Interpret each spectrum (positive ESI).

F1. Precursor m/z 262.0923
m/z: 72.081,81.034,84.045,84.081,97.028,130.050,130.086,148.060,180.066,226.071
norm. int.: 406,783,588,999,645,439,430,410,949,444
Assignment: Composition C10H16NO7+; not identified further. Estimated probability 0.94. It comes off at 20 s.
Peak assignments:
  72.081 C4H10N+
  81.034 C5H5O+
  84.045 C4H6NO+
  84.081 C5H10N+
  97.028 C5H5O2+
  130.050 C5H8NO3+
  130.086 C6H12NO2+
  148.060 C5H10NO4+
  180.066 C9H10NO3+
  226.071 C10H12NO5+

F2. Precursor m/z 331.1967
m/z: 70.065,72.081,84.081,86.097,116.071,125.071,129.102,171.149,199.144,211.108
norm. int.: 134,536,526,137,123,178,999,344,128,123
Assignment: Likely formula C14H26N4O5 ([M+H]+, ion C14H27N4O5+). Estimated probability 0.94. It comes off at 24 s.
Peak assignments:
  70.065 C4H8N+
  72.081 C4H10N+
  84.081 C5H10N+
  86.097 C5H12N+
  116.071 C5H10NO2+
  125.071 C6H9N2O+
  171.149 C9H19N2O+
  199.144 C10H19N2O2+
  211.108 C10H15N2O3+

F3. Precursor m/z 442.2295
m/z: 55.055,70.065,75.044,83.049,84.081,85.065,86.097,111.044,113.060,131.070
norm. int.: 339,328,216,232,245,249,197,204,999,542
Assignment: Composition C18H36NO11+; not identified further. Estimated probability 0.99. It comes off at 42 s.
Peak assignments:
  55.055 C4H7+
  75.044 C3H7O2+
  83.049 C5H7O+
  85.065 C5H9O+
  111.044 C6H7O2+
  113.060 C6H9O2+
  131.070 C6H11O3+

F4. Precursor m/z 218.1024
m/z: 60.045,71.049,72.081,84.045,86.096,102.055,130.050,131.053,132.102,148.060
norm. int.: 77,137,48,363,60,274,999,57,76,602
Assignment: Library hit: CCCC(=O)NC(CCC(=O)O)C(=O)O; C9H15NO5; [M+H]+. No standard was run, so an isomer is possible. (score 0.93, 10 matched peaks). It comes off at 45 s.
Peak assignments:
  60.045 C2H6NO+
  71.049 C4H7O+ (piece *C(=O)CCC)
  72.081 C4H10N+
  84.045 C4H6NO+
  102.055 C4H8NO2+
  130.050 C5H8NO3+
  132.102 C6H14NO2+
  148.060 C5H10NO4+ (piece *NC(CCC(=O)O)C(=O)O)

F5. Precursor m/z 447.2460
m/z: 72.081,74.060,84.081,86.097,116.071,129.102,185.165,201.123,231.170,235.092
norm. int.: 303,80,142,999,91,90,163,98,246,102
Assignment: Likely formula C19H34N4O8 ([M+H]+, ion C19H35N4O8+). Likely class: Polypeptides. Estimated probability 0.96. It comes off at 46 s.
Peak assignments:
  72.081 C4H10N+
  74.060 C3H8NO+
  84.081 C5H10N+
  86.097 C5H12N+
  116.071 C5H10NO2+
  185.165 C10H21N2O+
  201.123 C9H17N2O3+
  231.170 C11H23N2O3+
  235.092 C8H15N2O6+

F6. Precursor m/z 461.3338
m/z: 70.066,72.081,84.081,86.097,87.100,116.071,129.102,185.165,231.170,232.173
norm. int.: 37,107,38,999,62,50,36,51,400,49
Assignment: Composition C22H45N4O6+; not identified further. Estimated probability 0.98. It comes off at 46 s.
Structure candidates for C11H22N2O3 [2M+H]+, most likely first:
  Valylleucine, CC(C)CC(NC(=O)C(N)C(C)C)C(=O)O 25%
  ValylIsoleucine, CCC(C)C(NC(=O)C(N)C(C)C)C(=O)O 14%
  Leucylvaline, CC(C)CC(N)C(=O)NC(C(=O)O)C(C)C 8%
  H-Ile-Val-OH, CCC(C)C(N)C(=O)NC(C(=O)O)C(C)C 4%
  none of these 49%
Peak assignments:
  72.081 C4H10N+
  86.097 C5H12N+
  116.071 C5H10NO2+
  185.165 C10H21N2O+
  231.170 C11H23N2O3+

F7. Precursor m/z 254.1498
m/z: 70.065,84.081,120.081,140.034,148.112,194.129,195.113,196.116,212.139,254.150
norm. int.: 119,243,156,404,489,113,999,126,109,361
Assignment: Tentative composition C12H20N3O3+. Estimated probability 0.52. It comes off at 47 s.
Peak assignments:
  70.065 C4H8N+
  84.081 C5H10N+
  120.081 C8H10N+
  140.034 C6H6NO3+
  148.112 C10H14N+
  194.129 C10H16N3O+
  195.113 C10H15N2O2+
  212.139 C10H18N3O2+
  254.150 C12H20N3O3+ precursor

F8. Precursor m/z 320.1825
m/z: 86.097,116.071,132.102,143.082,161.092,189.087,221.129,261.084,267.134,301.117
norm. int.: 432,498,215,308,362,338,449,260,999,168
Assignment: Likely formula C13H25N3O6 ([M+H]+, ion C13H26N3O6+). Likely class: Carboxylic acids and derivatives. Estimated probability 0.96. It comes off at 50 s.
Structure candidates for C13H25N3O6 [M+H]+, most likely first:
  Ser-Thr-Ile, CCC(C)C(NC(=O)C(NC(=O)C(N)CO)C(C)O)C(=O)O 7%
  Ser-Thr-Leu, CC(C)CC(NC(=O)C(NC(=O)C(N)CO)C(C)O)C(=O)O 6%
  none of these 87%
Peak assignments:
  86.097 C5H12N+
  116.071 C5H10NO2+
  132.102 C6H14NO2+
  143.082 C6H11N2O2+
  161.092 C6H13N2O3+
  189.087 C7H13N2O4+
  221.129 C12H17N2O2+
  267.134 C13H19N2O4+

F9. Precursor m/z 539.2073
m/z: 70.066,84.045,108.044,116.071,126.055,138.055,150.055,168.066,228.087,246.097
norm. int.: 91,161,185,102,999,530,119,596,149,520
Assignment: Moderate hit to (DAG)(NAM)-None, CC(=O)NC1C(OC2C(CO)OC(O)C(NC(C)=O)C2OC(C)C(=O)O)OC(COC(C)=O)C(O)C1O; C21H34N2O14 as [M+H]+. The formula is firmer than the structure. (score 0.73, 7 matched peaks). It comes off at 51 s.
Peak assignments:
  84.045 C4H6NO+
  108.044 C6H6NO+
  126.055 C6H8NO2+
  138.055 C7H8NO2+
  168.066 C8H10NO3+
  228.087 C10H14NO5+
  246.097 C10H16NO6+

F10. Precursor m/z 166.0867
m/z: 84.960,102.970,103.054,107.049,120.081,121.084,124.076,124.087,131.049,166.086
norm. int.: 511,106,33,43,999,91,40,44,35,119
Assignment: Composition C9H12NO2+; not identified further. Possibly formed in the source. Estimated probability 1.00. It comes off at 56 s.
Peak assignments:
  107.049 C7H7O+
  120.081 C8H10N+
  166.086 C9H12NO2+ precursor

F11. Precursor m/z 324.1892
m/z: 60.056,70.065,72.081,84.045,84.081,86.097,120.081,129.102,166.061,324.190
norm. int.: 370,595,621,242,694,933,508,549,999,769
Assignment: Likely formula C14H27N3O4 ([M+Na]+, ion C14H27N3NaO4+). Another ion of the same compound would help confirm this. Estimated probability 0.91. It comes off at 65 s.
Peak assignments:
  70.065 C4H8N+
  72.081 C4H10N+
  84.045 C4H6NO+
  84.081 C5H10N+
  86.097 C5H12N+
  120.081 C8H10N+
  166.061 C7H8N3O2+
  324.190 C14H27N3NaO4+ precursor

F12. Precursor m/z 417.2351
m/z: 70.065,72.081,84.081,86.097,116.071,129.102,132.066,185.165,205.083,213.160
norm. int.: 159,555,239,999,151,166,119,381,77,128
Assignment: Likely formula C18H32N4O7 ([M+H]+, ion C18H33N4O7+). Likely class: Polypeptides. Estimated probability 0.97. It comes off at 66 s.
Peak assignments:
  70.065 C4H8N+
  72.081 C4H10N+
  84.081 C5H10N+
  86.097 C5H12N+
  116.071 C5H10NO2+
  132.066 C5H10NO3+
  185.165 C10H21N2O+
  205.083 C7H13N2O5+
  213.160 C11H21N2O2+

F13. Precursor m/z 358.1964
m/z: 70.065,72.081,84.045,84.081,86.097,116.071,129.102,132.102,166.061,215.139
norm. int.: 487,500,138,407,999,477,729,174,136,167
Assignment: Likely formula C16H27N3O6 ([M+H]+, ion C16H28N3O6+). Estimated probability 0.94. It comes off at 75 s.
Structure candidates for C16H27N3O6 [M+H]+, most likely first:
  Pro-Glu-Ile, CCC(C)C(NC(=O)C(CCC(=O)O)NC(=O)C1CCCN1)C(=O)O 12%
  Glu-Ile-Pro, CCC(C)C(NC(=O)C(N)CCC(=O)O)C(=O)N1CCCC1C(=O)O 3%
  none of these 85%
Peak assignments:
  70.065 C4H8N+
  72.081 C4H10N+
  84.045 C4H6NO+
  84.081 C5H10N+
  86.097 C5H12N+
  116.071 C5H10NO2+
  132.102 C6H14NO2+
  166.061 C7H8N3O2+
  215.139 C10H19N2O3+

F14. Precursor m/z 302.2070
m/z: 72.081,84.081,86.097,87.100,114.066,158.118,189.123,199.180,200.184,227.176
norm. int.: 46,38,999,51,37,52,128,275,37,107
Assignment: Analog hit: H-Leu-Ile-OH | CCC(C)C(NC(=O)C(N)CC(C)C)C(=O)O | [M+H]+ | delta +57.0215 | +C2H3NO. (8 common, 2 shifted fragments) Ion C14H28N3O4+, neutral C14H27N3O4. The formula is firmer than the structure. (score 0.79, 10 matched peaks). It comes off at 80 s.
Peak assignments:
  72.081 C4H10N+
  84.081 C5H10N+
  86.097 C5H12N+
  189.123 C8H17N2O3+
  199.180 C11H23N2O+

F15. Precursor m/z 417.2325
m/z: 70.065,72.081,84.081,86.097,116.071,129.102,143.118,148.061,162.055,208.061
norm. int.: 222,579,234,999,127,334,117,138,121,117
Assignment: Likely formula C18H32N4O7 ([M+H]+, ion C18H33N4O7+). Estimated probability 0.96. It comes off at 92 s.
Peak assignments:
  70.065 C4H8N+
  72.081 C4H10N+
  84.081 C5H10N+
  86.097 C5H12N+
  116.071 C5H10NO2+
  143.118 C7H15N2O+
  148.061 C5H10NO4+
  162.055 C9H8NO2+
  208.061 C10H10NO4+

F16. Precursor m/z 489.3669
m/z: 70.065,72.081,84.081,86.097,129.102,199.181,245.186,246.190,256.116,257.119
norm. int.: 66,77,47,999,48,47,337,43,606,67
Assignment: Composition C24H49N4O6+; not identified further. Estimated probability 0.98. It comes off at 94 s.
Structure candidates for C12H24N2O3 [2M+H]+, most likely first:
  H-Leu-Ile-OH, CCC(C)C(NC(=O)C(N)CC(C)C)C(=O)O 27%
  Leucylleucine, CC(C)CC(N)C(=O)NC(CC(C)C)C(=O)O 13%
  Isoleucylisoleucine, CCC(C)C(N)C(=O)NC(C(=O)O)C(C)CC 11%
  H-Ile-Leu-OH, CCC(C)C(N)C(=O)NC(CC(C)C)C(=O)O 9%
  none of these 40%
Peak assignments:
  70.065 C4H8N+
  72.081 C4H10N+
  84.081 C5H10N+
  86.097 C5H12N+
  199.181 C11H23N2O+
  245.186 C12H25N2O3+
  256.116 C10H16N4O4+•

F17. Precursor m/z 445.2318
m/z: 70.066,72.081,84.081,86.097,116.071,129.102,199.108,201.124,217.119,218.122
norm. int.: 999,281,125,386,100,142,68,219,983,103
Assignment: Likely formula C19H32N4O8 ([M+H]+, ion C19H33N4O8+). Estimated probability 0.93. It comes off at 94 s.
Peak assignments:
  70.066 C4H8N+
  72.081 C4H10N+
  84.081 C5H10N+
  86.097 C5H12N+
  116.071 C5H10NO2+
  199.108 C9H15N2O3+
  201.124 C9H17N2O3+
  217.119 C9H17N2O4+

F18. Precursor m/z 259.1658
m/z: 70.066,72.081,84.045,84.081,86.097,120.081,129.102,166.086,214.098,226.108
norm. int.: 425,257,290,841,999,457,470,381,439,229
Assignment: Likely formula C12H22N2O4 ([M+H]+, ion C12H23N2O4+). Likely class: Carboxylic acids and derivatives. Estimated probability 0.97. It comes off at 97 s.
Peak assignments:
  70.066 C4H8N+
  72.081 C4H10N+
  84.045 C4H6NO+
  84.081 C5H10N+
  86.097 C5H12N+
  120.081 C8H10N+
  166.086 C9H12NO2+

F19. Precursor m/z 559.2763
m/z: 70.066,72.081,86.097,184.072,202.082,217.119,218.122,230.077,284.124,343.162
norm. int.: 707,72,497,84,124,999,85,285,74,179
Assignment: Likely formula C23H38N6O10 ([M+H]+, ion C23H39N6O10+). Estimated probability 0.99. It comes off at 100 s.
Peak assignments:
  70.066 C4H8N+
  72.081 C4H10N+
  86.097 C5H12N+
  184.072 C7H10N3O3+
  202.082 C7H12N3O4+
  230.077 C8H12N3O5+
  284.124 C12H18N3O5+

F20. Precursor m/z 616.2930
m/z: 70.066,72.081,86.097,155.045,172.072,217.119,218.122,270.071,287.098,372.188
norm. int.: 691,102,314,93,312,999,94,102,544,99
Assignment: Likely formula C25H41N7O11 ([M+H]+, ion C25H42N7O11+). Estimated probability 0.95. It comes off at 103 s.
Peak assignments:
  70.066 C4H8N+
  72.081 C4H10N+
  86.097 C5H12N+
  155.045 C6H7N2O3+
  172.072 C6H10N3O3+
  270.071 C10H12N3O6+

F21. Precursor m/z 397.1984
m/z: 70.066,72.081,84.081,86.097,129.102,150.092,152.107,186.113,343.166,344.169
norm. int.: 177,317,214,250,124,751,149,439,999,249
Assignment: Likely formula C19H28N2O7 ([M+H]+, ion C19H29N2O7+). Estimated probability 0.92. It comes off at 103 s.
Peak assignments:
  70.066 C4H8N+
  72.081 C4H10N+
  84.081 C5H10N+
  86.097 C5H12N+
  150.092 C9H12NO+
  152.107 C9H14NO+
  186.113 C9H16NO3+
  343.166 C19H23N2O4+

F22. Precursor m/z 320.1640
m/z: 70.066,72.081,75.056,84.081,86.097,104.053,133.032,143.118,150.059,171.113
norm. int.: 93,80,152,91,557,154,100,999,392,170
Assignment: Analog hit: Leu-met | CSCCC(NC(=O)C(N)CC(C)C)C(=O)O | [M+H]+ | delta +57.0215 | +C2H3NO. 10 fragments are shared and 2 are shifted. Likely C13H25N3O4S, observed as [M+H]+. The formula is firmer than the structure. It comes off at 104 s.
Peak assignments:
  70.066 C4H8N+
  72.081 C4H10N+
  84.081 C5H10N+
  86.097 C5H12N+
  104.053 C4H10NS+
  133.032 C5H9O2S+
  143.118 C7H15N2O+
  150.059 C5H12NO2S+

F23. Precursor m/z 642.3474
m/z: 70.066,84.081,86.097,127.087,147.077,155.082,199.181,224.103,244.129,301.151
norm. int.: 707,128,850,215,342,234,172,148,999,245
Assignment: Likely formula C28H47N7O10 ([M+H]+, ion C28H48N7O10+). Likely class: Polypeptides. Estimated probability 1.00. It comes off at 110 s.
Peak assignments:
  70.066 C4H8N+
  84.081 C5H10N+
  86.097 C5H12N+
  127.087 C6H11N2O+
  147.077 C5H11N2O3+
  155.082 C7H11N2O2+
  199.181 C11H23N2O+
  224.103 C10H14N3O3+

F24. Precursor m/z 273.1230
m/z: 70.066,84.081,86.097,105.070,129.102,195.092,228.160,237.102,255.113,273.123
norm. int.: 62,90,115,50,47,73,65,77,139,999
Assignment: Likely formula C15H16N2O3 ([M+H]+, ion C15H17N2O3+). Estimated probability 0.91. It comes off at 113 s.
Structure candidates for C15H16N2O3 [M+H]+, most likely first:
  4-(9H-Pyrido[3,4-b]indol-1-yl)-1,2,4-butanetriol, OCC(O)CC(O)c1nccc2c1[nH]c1ccccc12 13%
  OCC(O)C(O)Cc1nccc2c1[nH]c1ccccc12 (in silico) 5%
  none of these 82%
Peak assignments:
  70.066 C4H8N+
  84.081 C5H10N+
  86.097 C5H12N+
  105.070 C8H9+
  195.092 C13H11N2+
  237.102 C15H13N2O+
  255.113 C15H15N2O2+
  273.123 C15H17N2O3+ precursor

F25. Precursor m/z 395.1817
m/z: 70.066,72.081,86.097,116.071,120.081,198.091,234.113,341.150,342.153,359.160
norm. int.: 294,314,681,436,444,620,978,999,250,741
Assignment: Composition C19H27N2O7+; not identified further. Estimated probability 0.92. It comes off at 118 s.
Peak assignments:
  70.066 C4H8N+
  72.081 C4H10N+
  86.097 C5H12N+
  116.071 C5H10NO2+
  120.081 C8H10N+
  198.091 C13H12NO+
  234.113 C13H16NO3+
  341.150 C19H21N2O4+
  359.160 C19H23N2O5+

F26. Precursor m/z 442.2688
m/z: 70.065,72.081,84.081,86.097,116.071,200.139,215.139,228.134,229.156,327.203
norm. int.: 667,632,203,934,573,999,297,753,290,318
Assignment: Likely formula C20H35N5O6 ([M+H]+, ion C20H36N5O6+). Likely class: Carboxylic acids and derivatives. Estimated probability 0.90. It comes off at 127 s.
Structure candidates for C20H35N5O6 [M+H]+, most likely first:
  CCC(C)C(NC(=O)C(N)CC(N)=O)C(=O)NC(C(=O)N1CCCC1C(=O)O)C(C)C (in silico) 10%
  CC(C)CC(NC(=O)C(N)CC(N)=O)C(=O)NC(C(=O)N1CCCC1C(=O)O)C(C)C (in silico) 3%
  none of these 87%
Peak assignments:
  70.065 C4H8N+
  72.081 C4H10N+
  84.081 C5H10N+
  86.097 C5H12N+
  116.071 C5H10NO2+
  200.139 C9H18N3O2+
  215.139 C10H19N2O3+
  228.134 C10H18N3O3+
  229.156 C11H21N2O3+
  327.203 C15H27N4O4+

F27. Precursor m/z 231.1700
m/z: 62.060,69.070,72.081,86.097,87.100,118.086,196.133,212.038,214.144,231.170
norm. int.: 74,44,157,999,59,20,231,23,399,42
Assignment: Composition C11H23N2O3+; not identified further. Estimated probability 1.00. It comes off at 128 s.
Peak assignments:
  62.060 C2H8NO+
  69.070 C5H9+
  72.081 C4H10N+
  86.097 C5H12N+
  196.133 C11H18NO2+
  214.144 C11H20NO3+
  231.170 C11H23N2O3+ precursor

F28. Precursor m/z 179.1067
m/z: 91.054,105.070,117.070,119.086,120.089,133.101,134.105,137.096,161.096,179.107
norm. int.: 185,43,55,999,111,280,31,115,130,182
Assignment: Composition C11H15O2+; not identified further. Estimated probability 1.00. It comes off at 136 s.
Peak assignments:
  91.054 C7H7+
  105.070 C8H9+
  117.070 C9H9+
  119.086 C9H11+
  137.096 C9H13O+
  161.096 C11H13O+
  179.107 C11H15O2+ precursor

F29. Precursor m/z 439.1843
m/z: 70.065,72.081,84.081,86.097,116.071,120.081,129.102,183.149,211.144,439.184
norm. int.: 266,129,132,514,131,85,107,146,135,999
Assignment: Likely formula C22H28N2O6 ([M+Na]+, ion C22H28N2NaO6+). Another ion of the same compound would help confirm this. Estimated probability 0.93. It comes off at 137 s.
Peak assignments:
  70.065 C4H8N+
  72.081 C4H10N+
  84.081 C5H10N+
  86.097 C5H12N+
  116.071 C5H10NO2+
  120.081 C8H10N+
  183.149 C10H19N2O+
  211.144 C11H19N2O2+
  439.184 C22H28N2NaO6+ precursor

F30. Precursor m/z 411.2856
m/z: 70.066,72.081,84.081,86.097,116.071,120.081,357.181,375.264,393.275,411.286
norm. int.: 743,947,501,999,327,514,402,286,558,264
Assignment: Tentative composition C22H39N2O5+. Estimated probability 0.50. It comes off at 140 s.
Peak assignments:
  70.066 C4H8N+
  72.081 C4H10N+
  84.081 C5H10N+
  86.097 C5H12N+
  116.071 C5H10NO2+
  120.081 C8H10N+
  375.264 C22H35N2O3+
  393.275 C22H37N2O4+
  411.286 C22H39N2O5+ precursor

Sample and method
Species: Mus musculus
MS platform: Q Exactive
Preparation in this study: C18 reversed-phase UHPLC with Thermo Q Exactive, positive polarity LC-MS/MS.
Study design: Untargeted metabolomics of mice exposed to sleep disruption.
Strain: C57BL/6N
Method: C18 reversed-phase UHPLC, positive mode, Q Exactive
Treatment: sleep disruption (group not specified)
Title: ONR MouseStudy
